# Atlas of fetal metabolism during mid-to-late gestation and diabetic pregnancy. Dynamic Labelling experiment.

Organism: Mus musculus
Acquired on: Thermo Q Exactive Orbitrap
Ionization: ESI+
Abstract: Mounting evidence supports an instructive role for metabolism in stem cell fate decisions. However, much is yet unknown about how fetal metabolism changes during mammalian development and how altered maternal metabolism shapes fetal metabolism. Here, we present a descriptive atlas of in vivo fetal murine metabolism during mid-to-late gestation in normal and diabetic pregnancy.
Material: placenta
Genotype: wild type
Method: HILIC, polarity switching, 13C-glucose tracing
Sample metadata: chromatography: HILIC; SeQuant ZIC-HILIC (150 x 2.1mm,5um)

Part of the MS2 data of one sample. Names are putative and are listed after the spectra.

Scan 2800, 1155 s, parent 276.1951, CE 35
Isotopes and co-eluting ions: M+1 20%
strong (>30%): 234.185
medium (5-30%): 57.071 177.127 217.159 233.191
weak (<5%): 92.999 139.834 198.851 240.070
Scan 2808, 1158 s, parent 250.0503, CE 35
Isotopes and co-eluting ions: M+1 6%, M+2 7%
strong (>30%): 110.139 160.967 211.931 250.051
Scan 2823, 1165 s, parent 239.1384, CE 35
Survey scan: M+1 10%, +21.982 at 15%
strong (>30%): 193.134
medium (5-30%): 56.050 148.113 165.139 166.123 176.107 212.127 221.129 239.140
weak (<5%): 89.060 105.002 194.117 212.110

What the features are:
2800 (276.1951): The ion is C17H26NO2+.
Annotated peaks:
  57.071 = C4H9+
  177.127 = C12H17O+ (loss of C5H9NO)
  217.159 = C15H21O+ (loss of C2H5NO)
  233.191 = C16H25O+ (loss of HNCO)
  234.185 = C15H24NO+ (loss of C2H2O)
2808 (250.0503): The ion is C7H17KNO4S+. Another ion of the same compound would help confirm this.
Annotated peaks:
  160.967 = C3H6KO3S+ (loss of C4H11NO)
  250.051 = C7H17KNO4S+ precursor
2823 (239.1384): The ion is C12H19N2O3+.
Annotated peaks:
  56.050 = C3H6N+ (loss of C9H13NO3)
  148.113 = C10H14N+ (loss of C2H5NO3)
  165.139 = C10H17N2+ (loss of C2H2O3)
  166.123 = C10H16NO+ (loss of C2H3NO2)
  176.107 = C11H14NO+ (loss of CH5NO2)
  193.134 = C11H17N2O+ (loss of CH2O2)
  212.127 = C11H18NO3+ (loss of HCN)
  221.129 = C12H17N2O2+ (loss of H2O)
  239.140 = C12H19N2O3+ precursor
Ranked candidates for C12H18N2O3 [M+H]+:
  O=C(O)C1C2CNCC(C2)C2CCCC(=O)N21 (0.04)
  2-amino-6-(2-formyl-5-methylpyrrol-1-yl)hexanoic acid, Cc1ccc(C=O)n1CCCCC(N)C(=O)O (in silico) (0.04)
  O=C(O)C1CC2(CN1)CC1(CCCC1)NC2=O (0.03)
  something else (0.89)
